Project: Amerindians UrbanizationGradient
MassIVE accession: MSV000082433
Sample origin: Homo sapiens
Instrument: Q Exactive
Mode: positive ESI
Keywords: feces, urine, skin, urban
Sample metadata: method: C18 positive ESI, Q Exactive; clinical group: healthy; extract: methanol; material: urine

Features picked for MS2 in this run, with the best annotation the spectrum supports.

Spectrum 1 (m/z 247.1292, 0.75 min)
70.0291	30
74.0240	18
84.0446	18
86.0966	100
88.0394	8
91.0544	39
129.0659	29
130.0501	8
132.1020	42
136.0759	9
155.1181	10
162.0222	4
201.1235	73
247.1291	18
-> C10H19N2O5+; most likely C10H18N2O5 as [M+H]+. No structure assigned. Confidence 1.00.
Ranked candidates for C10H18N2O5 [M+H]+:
0.07 Asp-Ile, CCC(C)C(NC(=O)C(N)CC(=O)O)C(=O)O
0.03 beta-Asp-Ile, CCC(C)C(NC(=O)CC(N)C(=O)O)C(=O)O
0.03 beta-Aspartylleucine, CC(C)CC(NC(=O)CC(N)C(=O)O)C(=O)O
0.87 none of these
Fragment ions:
247.1291 C10H19N2O5+ precursor
201.1235 C9H17N2O3+ (loss of CH2O2)
155.1181 C8H15N2O+ (loss of C2H4O4)
136.0759 C8H10NO+ (loss of C2H9NO4)
132.1020 C6H14NO2+ (loss of C4H5NO3)
130.0501 C5H8NO3+ (loss of C5H11NO2)
129.0659 C5H9N2O2+ (loss of C5H10O3)
91.0544 C7H7+ (loss of C3H12N2O5)
88.0394 C3H6NO2+ (loss of C7H13NO3)
86.0966 C5H12N+ (loss of C5H7NO5)
84.0446 C4H6NO+ (loss of C6H13NO4)
74.0240 C2H4NO2+ (loss of C8H15NO3)
70.0291 C3H4NO+ (loss of C7H15NO4)

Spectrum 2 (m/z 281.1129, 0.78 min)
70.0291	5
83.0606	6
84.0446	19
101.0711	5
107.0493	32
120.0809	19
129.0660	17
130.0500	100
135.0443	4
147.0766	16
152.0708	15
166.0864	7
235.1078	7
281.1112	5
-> Level 3: related to FA 9:4 amide of glutamine, with +O -CH2 (+1.9793 Da). (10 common, 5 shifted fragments) Formula C13H16N2O5, [M+H]+. The scaffold is a hypothesis.
Fragment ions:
281.1112 C13H17N2O5+ precursor
235.1078 C12H15N2O3+ (loss of CH2O2)
152.0708 C8H10NO2+ (loss of C5H7NO3)
147.0766 C5H11N2O3+ (loss of C8H6O2)
135.0443 C8H7O2+ (loss of C5H10N2O3)
130.0500 C5H8NO3+ (loss of C8H9NO2)
129.0660 C5H9N2O2+ (loss of C8H8O3)
120.0809 C8H10N+ (loss of C5H7NO5)
107.0493 C7H7O+ (loss of C6H10N2O4)
101.0711 C4H9N2O+ (loss of C9H8O4)
84.0446 C4H6NO+ (loss of C9H11NO4)
83.0606 C4H7N2+ (loss of C9H10O5)

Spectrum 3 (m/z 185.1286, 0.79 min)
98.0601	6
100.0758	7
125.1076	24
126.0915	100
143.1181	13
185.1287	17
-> The ion is C9H17N2O2+. Likely class: Pyrrolidines. Confidence 1.00.
Fragment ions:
185.1287 C9H17N2O2+ precursor
143.1181 C7H15N2O+ (loss of C2H2O)
126.0915 C7H12NO+ (loss of C2H5NO)
125.1076 C7H13N2+ (loss of C2H4O2)
100.0758 C5H10NO+ (loss of C4H7NO)
98.0601 C5H8NO+ (loss of C4H9NO)

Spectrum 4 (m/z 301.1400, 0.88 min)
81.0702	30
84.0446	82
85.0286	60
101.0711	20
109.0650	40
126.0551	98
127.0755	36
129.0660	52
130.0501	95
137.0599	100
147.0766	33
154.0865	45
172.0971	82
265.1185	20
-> C13H21N2O6+; most likely C13H20N2O6 as [M+H]+. No structure assigned. Confidence 0.93.
Fragment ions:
265.1185 C13H17N2O4+ (loss of 2 H2O)
172.0971 C8H14NO3+ (loss of C5H7NO3)
154.0865 C8H12NO2+ (loss of C5H9NO4)
147.0766 C5H11N2O3+ (loss of C8H10O3)
137.0599 C8H9O2+ (loss of C5H12N2O4)
130.0501 C5H8NO3+ (loss of C8H13NO3)
129.0660 C5H9N2O2+ (loss of C8H12O4)
127.0755 C7H11O2+ (loss of C6H10N2O4)
126.0551 C6H8NO2+ (loss of C7H13NO4)
109.0650 C7H9O+ (loss of C6H12N2O5)
101.0711 C4H9N2O+
85.0286 C4H5O2+
84.0446 C4H6NO+
81.0702 C6H9+

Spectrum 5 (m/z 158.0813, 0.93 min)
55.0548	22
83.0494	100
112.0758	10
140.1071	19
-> C7H12NO3+; most likely C7H11NO3 as [M+H]+. No structure assigned. Confidence 0.92.
Ranked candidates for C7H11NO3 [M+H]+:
0.18 Tiglylglycine, CC=C(C)C(=O)NCC(=O)O
0.07 CC(C)=CC(=O)NCC(=O)O
0.75 none of these
Fragment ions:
112.0758 C6H10NO+ (loss of CH2O2)
83.0494 C5H7O+ (loss of C2H5NO2)
55.0548 C4H7+ (loss of C3H5NO3)

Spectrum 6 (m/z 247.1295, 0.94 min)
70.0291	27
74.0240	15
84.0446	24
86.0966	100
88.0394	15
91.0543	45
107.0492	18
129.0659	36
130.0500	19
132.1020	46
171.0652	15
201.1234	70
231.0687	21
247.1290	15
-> C10H19N2O5+; most likely C10H18N2O5 as [M+H]+. No structure assigned. Confidence 0.99.
Ranked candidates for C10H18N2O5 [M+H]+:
0.07 Asp-Ile, CCC(C)C(NC(=O)C(N)CC(=O)O)C(=O)O
0.03 beta-Asp-Ile, CCC(C)C(NC(=O)CC(N)C(=O)O)C(=O)O
0.03 beta-Aspartylleucine, CC(C)CC(NC(=O)CC(N)C(=O)O)C(=O)O
0.87 none of these
Fragment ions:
247.1290 C10H19N2O5+ precursor
201.1234 C9H17N2O3+ (loss of CH2O2)
171.0652 C8H11O4+ (loss of C2H8N2O)
132.1020 C6H14NO2+ (loss of C4H5NO3)
130.0500 C5H8NO3+ (loss of C5H11NO2)
129.0659 C5H9N2O2+ (loss of C5H10O3)
107.0492 C7H7O+ (loss of C3H12N2O4)
91.0543 C7H7+ (loss of C3H12N2O5)
88.0394 C3H6NO2+ (loss of C7H13NO3)
86.0966 C5H12N+ (loss of C5H7NO5)
84.0446 C4H6NO+ (loss of C6H13NO4)
74.0240 C2H4NO2+ (loss of C8H15NO3)
70.0291 C3H4NO+ (loss of C7H15NO4)

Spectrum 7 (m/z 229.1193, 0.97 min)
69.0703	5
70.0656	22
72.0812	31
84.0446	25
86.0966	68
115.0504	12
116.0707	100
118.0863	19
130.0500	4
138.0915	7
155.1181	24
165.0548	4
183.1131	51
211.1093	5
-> C10H17N2O4+; most likely C10H16N2O4 as [M+H]+. No structure assigned. Likely class: Carboxylic acids and derivatives. Confidence 0.89.
Ranked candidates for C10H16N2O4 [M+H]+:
0.24 Pyroglutamylvaline, CC(C)C(NC(=O)C1CCC(=O)N1)C(=O)O
0.03 Hydroxyprolyl-Proline, O=C(O)C1CCCN1C(=O)C1CC(O)CN1
0.03 CC(C)C(N)C(=O)N1C(=O)CCC1C(=O)O
0.70 none of these
Fragment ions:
183.1131 C9H15N2O2+ (loss of CH2O2)
165.0548 C9H9O3+ (loss of CH8N2O)
155.1181 C8H15N2O+ (loss of C2H2O3)
138.0915 C8H12NO+ (loss of C2H5NO3)
118.0863 C5H12NO2+ (loss of C5H5NO2)
116.0707 C5H10NO2+ (loss of C5H7NO2)
115.0504 C4H7N2O2+ (loss of C6H10O2)
86.0966 C5H12N+ (loss of C5H5NO4)
84.0446 C4H6NO+ (loss of C6H11NO3)
72.0812 C4H10N+ (loss of C6H7NO4)
70.0656 C4H8N+ (loss of C6H9NO4)
69.0703 C5H9+ (loss of C5H8N2O4)

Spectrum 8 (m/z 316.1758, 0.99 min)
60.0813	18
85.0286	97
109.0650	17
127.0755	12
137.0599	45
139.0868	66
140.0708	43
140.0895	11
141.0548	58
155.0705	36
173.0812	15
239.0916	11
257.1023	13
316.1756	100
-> acylcarnitine; CAR 8:2;O2; C15H25NO6; [M+H]+. Only the carbons, unsaturation and extra oxygens of the chain are known.
Fragment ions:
316.1756 C15H26NO6+ precursor
257.1023 C12H17O6+ (loss of C3H9N)
239.0916 C12H15O5+ (loss of C3H11NO)
173.0812 C8H13O4+ (loss of C7H13NO2)
155.0705 C8H11O3+ (loss of C7H15NO3)
141.0548 C7H9O3+ (loss of C8H17NO3)
140.0708 C7H10NO2+ (loss of C8H16O4)
137.0599 C8H9O2+ (loss of C7H17NO4)
127.0755 C7H11O2+ (loss of C8H15NO4)
109.0650 C7H9O+
85.0286 C4H5O2+
60.0813 C3H10N+

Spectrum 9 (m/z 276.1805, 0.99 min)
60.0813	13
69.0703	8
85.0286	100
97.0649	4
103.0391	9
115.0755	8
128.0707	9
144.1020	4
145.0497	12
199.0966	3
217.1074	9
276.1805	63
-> Fragments are those of a acylcarnitine. Mass fits CAR 6:0;O, C13H25NO5, as [M+H]+.
Fragment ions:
276.1805 C13H26NO5+ precursor
217.1074 C10H17O5+ (loss of C3H9N)
145.0497 C6H9O4+ (loss of C7H17NO)
128.0707 C6H10NO2+ (loss of C7H16O3)
115.0755 C6H11O2+ (loss of C7H15NO3)
103.0391 C4H7O3+ (loss of C9H19NO2)
85.0286 C4H5O2+ (loss of C9H21NO3)
69.0703 C5H9+
60.0813 C3H10N+

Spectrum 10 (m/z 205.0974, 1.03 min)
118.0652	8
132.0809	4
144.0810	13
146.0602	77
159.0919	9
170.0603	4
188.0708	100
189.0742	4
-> [M+H]+, C11H12N2O2, NC(Cc1c[nH]c2ccccc12)C(=O)O, Tryptophan [level 2] Ambiguous: O=C(O)CNCc1c[nH]c2ccccc12 fits too.
Fragment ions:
188.0708 C11H10NO2+ (loss of NH3)
170.0603 C11H8NO+ (loss of H2O + NH3)
159.0919 C10H11N2+ (loss of CH2O2)
146.0602 C9H8NO+ (loss of C2H5NO)
144.0810 C10H10N+ (loss of CH3NO2)
132.0809 C9H10N+ (loss of C2H3NO2)
118.0652 C8H8N+ (loss of C3H5NO2)

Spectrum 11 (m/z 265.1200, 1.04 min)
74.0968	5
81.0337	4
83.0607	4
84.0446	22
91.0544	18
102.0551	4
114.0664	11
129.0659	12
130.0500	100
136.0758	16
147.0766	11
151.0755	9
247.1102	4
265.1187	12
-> C13H16N2O4, [M+H]+: Phenylacetylglutamine or an isomer (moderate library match). NC(=O)CCC(NC(=O)Cc1ccccc1)C(=O)O. (Carboxylic acids and derivatives).
Fragment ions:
265.1187 C13H17N2O4+ precursor
147.0766 C5H11N2O3+ (loss of C8H6O)
136.0758 C8H10NO+ (loss of C5H7NO3)
130.0500 C5H8NO3+ (loss of C8H9NO)
129.0659 C5H9N2O2+ (loss of C8H8O2)
102.0551 C4H8NO2+ (loss of C9H9NO2)
91.0544 C7H7+ (loss of C6H10N2O4)
84.0446 C4H6NO+ (loss of C9H11NO3)
83.0607 C4H7N2+ (loss of C9H10O4)

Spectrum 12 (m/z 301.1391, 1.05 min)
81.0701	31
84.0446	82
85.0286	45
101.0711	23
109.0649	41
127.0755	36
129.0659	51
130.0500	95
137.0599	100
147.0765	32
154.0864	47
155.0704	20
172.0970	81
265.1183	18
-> The ion is C13H21N2O6+. Likely class: Carboxylic acids and derivatives. Confidence 1.00.
Fragment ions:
265.1183 C13H17N2O4+ (loss of 2 H2O)
172.0970 C8H14NO3+ (loss of C5H7NO3)
155.0704 C8H11O3+ (loss of C5H10N2O3)
154.0864 C8H12NO2+ (loss of C5H9NO4)
147.0765 C5H11N2O3+ (loss of C8H10O3)
137.0599 C8H9O2+ (loss of C5H12N2O4)
130.0500 C5H8NO3+ (loss of C8H13NO3)
129.0659 C5H9N2O2+ (loss of C8H12O4)
127.0755 C7H11O2+ (loss of C6H10N2O4)
109.0649 C7H9O+ (loss of C6H12N2O5)
101.0711 C4H9N2O+
85.0286 C4H5O2+
84.0446 C4H6NO+
81.0701 C6H9+

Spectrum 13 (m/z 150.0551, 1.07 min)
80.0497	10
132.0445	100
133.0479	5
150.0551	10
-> The ion is C8H8NO2+. Confidence 1.00.
Fragment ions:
150.0551 C8H8NO2+ precursor
132.0445 C8H6NO+ (loss of H2O)
80.0497 C5H6N+ (loss of C3H2O2)

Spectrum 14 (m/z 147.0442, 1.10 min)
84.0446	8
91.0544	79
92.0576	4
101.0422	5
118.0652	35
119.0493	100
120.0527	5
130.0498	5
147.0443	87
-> The ion is C9H7O2+. Confidence 1.00.
Fragment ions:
147.0443 C9H7O2+ precursor
119.0493 C8H7O+ (loss of CO)
91.0544 C7H7+ (loss of C2O2)

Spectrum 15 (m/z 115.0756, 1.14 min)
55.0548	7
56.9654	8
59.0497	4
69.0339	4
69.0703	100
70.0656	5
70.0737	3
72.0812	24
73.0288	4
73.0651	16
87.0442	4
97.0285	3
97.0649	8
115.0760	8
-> C6H11O2+; most likely C6H10O2 as [M+H]+. No structure assigned. Likely class: Lactones. Confidence 0.96.
Ranked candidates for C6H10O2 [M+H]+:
0.26 Caprolactone, O=C1CCCCCO1
0.05 5-Hexanolide, CC1CCCC(=O)O1
0.04 Gamma-Caprolactone, CCC1CCC(=O)O1
0.65 none of these
Fragment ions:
115.0760 C6H11O2+ precursor
97.0649 C6H9O+ (loss of H2O)
73.0651 C4H9O+ (loss of C2H2O)
73.0288 C3H5O2+ (loss of C3H6)
69.0703 C5H9+ (loss of CH2O2)
55.0548 C4H7+ (loss of C2H4O2)

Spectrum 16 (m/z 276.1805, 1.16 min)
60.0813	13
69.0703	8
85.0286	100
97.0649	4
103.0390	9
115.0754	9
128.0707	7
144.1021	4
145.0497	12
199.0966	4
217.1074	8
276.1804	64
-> acylcarnitine; CAR 6:0;O; C13H25NO5; [M+H]+.
Fragment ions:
276.1804 C13H26NO5+ precursor
217.1074 C10H17O5+ (loss of C3H9N)
145.0497 C6H9O4+ (loss of C7H17NO)
128.0707 C6H10NO2+ (loss of C7H16O3)
115.0754 C6H11O2+ (loss of C7H15NO3)
103.0390 C4H7O3+ (loss of C9H19NO2)
85.0286 C4H5O2+ (loss of C9H21NO3)
69.0703 C5H9+
60.0813 C3H10N+

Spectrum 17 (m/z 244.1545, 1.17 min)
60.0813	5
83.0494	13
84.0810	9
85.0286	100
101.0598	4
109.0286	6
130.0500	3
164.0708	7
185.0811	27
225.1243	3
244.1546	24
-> The ion is C12H22NO4+. Likely class: Fatty Acyls. Confidence 1.00.
Fragment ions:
244.1546 C12H22NO4+ precursor
185.0811 C9H13O4+ (loss of C3H9N)
164.0708 C9H10NO2+ (loss of C3H12O2)
109.0286 C6H5O2+ (loss of C6H17NO2)
101.0598 C5H9O2+ (loss of C7H13NO2)
85.0286 C4H5O2+ (loss of C8H17NO2)
84.0810 C5H10N+ (loss of C7H12O4)
83.0494 C5H7O+ (loss of C7H15NO3)
60.0813 C3H10N+ (loss of C9H12O4)

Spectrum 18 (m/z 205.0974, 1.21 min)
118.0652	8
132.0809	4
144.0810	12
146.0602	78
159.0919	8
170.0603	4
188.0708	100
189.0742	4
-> Putatively Tryptophan (C11H12N2O2, [M+H]+): NC(Cc1c[nH]c2ccccc12)C(=O)O Alternative with the same formula: O=C(O)CNCc1c[nH]c2ccccc12.
Fragment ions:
188.0708 C11H10NO2+ (loss of NH3)
170.0603 C11H8NO+ (loss of H2O + NH3)
159.0919 C10H11N2+ (loss of CH2O2)
146.0602 C9H8NO+ (loss of C2H5NO)
144.0810 C10H10N+ (loss of CH3NO2)
132.0809 C9H10N+ (loss of C2H3NO2)
118.0652 C8H8N+ (loss of C3H5NO2)

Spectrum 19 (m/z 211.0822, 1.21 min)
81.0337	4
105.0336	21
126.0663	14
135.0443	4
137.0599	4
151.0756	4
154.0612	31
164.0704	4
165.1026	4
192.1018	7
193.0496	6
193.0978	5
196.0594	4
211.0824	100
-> The ion is C8H11N4O3+. Confidence 1.00.
Fragment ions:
211.0824 C8H11N4O3+ precursor
196.0594 C7H8N4O3+•
164.0704 C7H8N4O+•
154.0612 C6H8N3O2+ (loss of C2H3NO)
126.0663 C5H8N3O+ (loss of C3H3NO2)
81.0337 C5H5O+ (loss of C3H6N4O2)

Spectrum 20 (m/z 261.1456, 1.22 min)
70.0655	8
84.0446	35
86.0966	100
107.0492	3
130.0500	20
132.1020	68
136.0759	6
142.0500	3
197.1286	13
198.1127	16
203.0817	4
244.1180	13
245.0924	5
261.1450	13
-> Neutral formula C11H20N2O5 ([M+H]+); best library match gamma-Glutamylleucine, SMILES CC(C)CC(N=C(O)CCC(N)C(=O)O)C(=O)O. Regioisomers cannot be ruled out by MS2. Class: Organic acids and derivatives > Carboxylic acids and derivatives.
Fragment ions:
261.1450 C11H21N2O5+ precursor
244.1180 C11H18NO5+ (loss of NH3)
198.1127 C10H16NO3+ (loss of CH5NO2)
142.0500 C6H8NO3+ (loss of C5H13NO2)
132.1020 C6H14NO2+ (loss of C5H7NO3)
130.0500 C5H8NO3+ (loss of C6H13NO2)
86.0966 C5H12N+ (loss of C6H9NO5)
84.0446 C4H6NO+ (loss of C7H15NO4)

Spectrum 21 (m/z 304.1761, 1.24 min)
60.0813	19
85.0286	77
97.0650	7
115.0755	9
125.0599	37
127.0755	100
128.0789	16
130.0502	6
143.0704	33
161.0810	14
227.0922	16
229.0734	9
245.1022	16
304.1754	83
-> [M+H]+ of CAR 7:1;O2, C14H25NO6 (rule-based lipid annotation).
Fragment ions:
304.1754 C14H26NO6+ precursor
245.1022 C11H17O6+ (loss of C3H9N)
227.0922 C11H15O5+ (loss of C3H11NO)
161.0810 C7H13O4+ (loss of C7H13NO2)
143.0704 C7H11O3+ (loss of C7H15NO3)
130.0502 C5H8NO3+ (loss of C9H18O3)
127.0755 C7H11O2+ (loss of C7H15NO4)
125.0599 C7H9O2+ (loss of C7H17NO4)
115.0755 C6H11O2+ (loss of C8H15NO4)
97.0650 C6H9O+
85.0286 C4H5O2+
60.0813 C3H10N+

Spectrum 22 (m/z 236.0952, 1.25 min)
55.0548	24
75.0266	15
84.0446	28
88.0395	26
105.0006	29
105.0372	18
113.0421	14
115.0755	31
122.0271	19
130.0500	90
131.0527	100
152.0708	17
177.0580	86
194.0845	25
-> C9H18NO4S+; most likely C9H17NO4S as [M+H]+. No structure assigned. Likely class: Carboxylic acids and derivatives. Confidence 0.99.
Ranked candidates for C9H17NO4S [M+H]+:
0.12 2-acetamido-3-(4-hydroxybutan-2-ylsulfanyl)propanoic acid, CC(=O)NC(CSC(C)CCO)C(=O)O
0.05 CC(=O)NC(CSCC(C)CO)C(=O)O
0.83 none of these
Fragment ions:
194.0845 C7H16NO3S+ (loss of C2H2O)
177.0580 C7H13O3S+ (loss of C2H5NO)
152.0708 C8H10NO2+ (loss of CH8O2S)
131.0527 C6H11OS+ (loss of C3H7NO3)
130.0500 C5H8NO3+ (loss of C4H10OS)
122.0271 C3H8NO2S+ (loss of C6H10O2)
115.0755 C6H11O2+ (loss of C3H7NO2S)
113.0421 C6H9S+ (loss of C3H9NO4)
105.0372 C4H9OS+ (loss of C5H9NO3)
105.0006 C3H5O2S+ (loss of C6H13NO2)
88.0395 C3H6NO2+ (loss of C6H12O2S)
84.0446 C4H6NO+ (loss of C5H12O3S)
75.0266 C3H7S+ (loss of C6H11NO4)
55.0548 C4H7+ (loss of C5H11NO4S)

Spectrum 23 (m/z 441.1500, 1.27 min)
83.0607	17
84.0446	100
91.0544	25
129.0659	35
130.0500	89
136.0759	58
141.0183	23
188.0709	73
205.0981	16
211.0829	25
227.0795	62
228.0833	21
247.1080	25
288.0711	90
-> C19H25N2O10+; most likely C19H24N2O10 as [M+H]+. No structure assigned. Likely class: Carboxylic acids and derivatives. Confidence 0.94.
Ranked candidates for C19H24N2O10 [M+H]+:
0.13 NC(=O)CCC(NC(=O)Cc1ccccc1)C(=O)OC1OC(C(=O)O)C(O)C(O)C1O (in silico)
0.87 none of these
Fragment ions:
288.0711 C11H14NO8+ (loss of C8H11NO2)
247.1080 C13H15N2O3+ (loss of C6H10O7)
227.0795 C10H13NO5+•
205.0981 C11H13N2O2+
188.0709 C11H10NO2+
141.0183 C6H5O4+
136.0759 C8H10NO+
130.0500 C5H8NO3+
129.0659 C5H9N2O2+
91.0544 C7H7+
84.0446 C4H6NO+
83.0607 C4H7N2+

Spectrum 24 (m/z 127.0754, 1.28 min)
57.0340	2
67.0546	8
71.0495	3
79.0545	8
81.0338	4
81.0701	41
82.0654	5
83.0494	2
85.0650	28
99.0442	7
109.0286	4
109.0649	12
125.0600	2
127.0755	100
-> The ion is C7H11O2+. Confidence 1.00.
Fragment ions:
127.0755 C7H11O2+ precursor
109.0649 C7H9O+ (loss of H2O)
99.0442 C5H7O2+ (loss of C2H4)
85.0650 C5H9O+ (loss of C2H2O)
83.0494 C5H7O+ (loss of C2H4O)
81.0701 C6H9+ (loss of CH2O2)
81.0338 C5H5O+ (loss of C2H6O)
79.0545 C6H7+ (loss of CH4O2)
71.0495 C4H7O+ (loss of C3H4O)
67.0546 C5H7+ (loss of C2H4O2)
57.0340 C3H5O+ (loss of C4H6O)

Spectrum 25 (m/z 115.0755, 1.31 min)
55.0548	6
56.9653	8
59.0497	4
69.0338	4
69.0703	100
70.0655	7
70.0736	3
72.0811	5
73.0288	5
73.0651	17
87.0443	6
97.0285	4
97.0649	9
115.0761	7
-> The ion is C6H11O2+. Likely class: Lactones. Confidence 1.00.
Fragment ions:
115.0761 C6H11O2+ precursor
97.0649 C6H9O+ (loss of H2O)
87.0443 C4H7O2+ (loss of C2H4)
73.0651 C4H9O+ (loss of C2H2O)
73.0288 C3H5O2+ (loss of C3H6)
69.0703 C5H9+ (loss of CH2O2)
55.0548 C4H7+ (loss of C2H4O2)

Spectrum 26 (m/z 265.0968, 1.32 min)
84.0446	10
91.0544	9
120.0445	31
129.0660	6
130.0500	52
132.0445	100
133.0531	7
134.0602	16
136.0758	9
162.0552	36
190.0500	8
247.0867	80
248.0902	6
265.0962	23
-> C16H13N2O2+; most likely C16H12N2O2 as [M+H]+. No structure assigned. Confidence 0.99.
Ranked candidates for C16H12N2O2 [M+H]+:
0.11 2-(3-oxo-1,2-dihydroindol-2-yl)-1,2-dihydroindol-3-one, O=C1c2ccccc2NC1C1Nc2ccccc2C1=O
0.03 1-(3-oxo-1,2-dihydroindol-2-yl)-2H-indol-3-one, O=C1CN(C2Nc3ccccc3C2=O)c2ccccc21
0.86 none of these
Fragment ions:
265.0962 C16H13N2O2+ precursor
247.0867 C16H11N2O+ (loss of H2O)
162.0552 C9H8NO2+ (loss of C7H5N)
134.0602 C8H8NO+ (loss of C8H5NO)
132.0445 C8H6NO+ (loss of C8H7NO)
120.0445 C7H6NO+ (loss of C9H7NO)
91.0544 C7H7+ (loss of C9H6N2O2)
84.0446 C4H6NO+ (loss of C12H7NO)

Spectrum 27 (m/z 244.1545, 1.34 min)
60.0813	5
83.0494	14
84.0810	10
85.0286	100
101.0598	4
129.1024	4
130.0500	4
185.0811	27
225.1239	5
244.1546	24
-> The ion is C12H22NO4+. Confidence 1.00.
Fragment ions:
244.1546 C12H22NO4+ precursor
185.0811 C9H13O4+ (loss of C3H9N)
101.0598 C5H9O2+ (loss of C7H13NO2)
85.0286 C4H5O2+ (loss of C8H17NO2)
84.0810 C5H10N+ (loss of C7H12O4)
83.0494 C5H7O+ (loss of C7H15NO3)
60.0813 C3H10N+ (loss of C9H12O4)

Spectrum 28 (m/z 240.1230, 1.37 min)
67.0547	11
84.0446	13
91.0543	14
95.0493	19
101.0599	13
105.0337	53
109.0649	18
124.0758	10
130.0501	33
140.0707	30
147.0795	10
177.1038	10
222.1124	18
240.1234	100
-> C12H18NO4+; most likely C12H17NO4 as [M+H]+. No structure assigned. Confidence 0.81.
Fragment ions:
240.1234 C12H18NO4+ precursor
222.1124 C12H16NO3+ (loss of H2O)
140.0707 C7H10NO2+ (loss of C5H8O2)
130.0501 C5H8NO3+ (loss of C7H10O)
124.0758 C7H10NO+ (loss of C5H8O3)
109.0649 C7H9O+ (loss of C5H9NO3)
105.0337 C7H5O+ (loss of C5H13NO3)
101.0599 C5H9O2+ (loss of C7H9NO2)
95.0493 C6H7O+ (loss of C6H11NO3)
91.0543 C7H7+ (loss of C5H11NO4)
84.0446 C4H6NO+ (loss of C8H12O3)
67.0547 C5H7+ (loss of C7H11NO4)

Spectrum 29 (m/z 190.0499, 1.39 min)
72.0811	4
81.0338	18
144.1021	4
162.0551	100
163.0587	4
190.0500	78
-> The ion is C10H8NO3+. Confidence 0.99.
Fragment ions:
190.0500 C10H8NO3+ precursor
162.0551 C9H8NO2+ (loss of CO)
81.0338 C5H5O+ (loss of C5H3NO2)

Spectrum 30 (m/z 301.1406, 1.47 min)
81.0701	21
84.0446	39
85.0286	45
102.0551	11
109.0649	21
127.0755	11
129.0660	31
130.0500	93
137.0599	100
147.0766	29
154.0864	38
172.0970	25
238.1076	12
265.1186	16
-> C13H21N2O6+; most likely C13H20N2O6 as [M+H]+. No structure assigned. Likely class: Carboxylic acids and derivatives. Confidence 0.93.
Fragment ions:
265.1186 C13H17N2O4+ (loss of 2 H2O)
238.1076 C12H16NO4+ (loss of CH5NO2)
172.0970 C8H14NO3+ (loss of C5H7NO3)
154.0864 C8H12NO2+ (loss of C5H9NO4)
147.0766 C5H11N2O3+ (loss of C8H10O3)
137.0599 C8H9O2+ (loss of C5H12N2O4)
130.0500 C5H8NO3+ (loss of C8H13NO3)
129.0660 C5H9N2O2+ (loss of C8H12O4)
127.0755 C7H11O2+ (loss of C6H10N2O4)
109.0649 C7H9O+ (loss of C6H12N2O5)
102.0551 C4H8NO2+ (loss of C9H13NO4)
85.0286 C4H5O2+
84.0446 C4H6NO+
81.0701 C6H9+
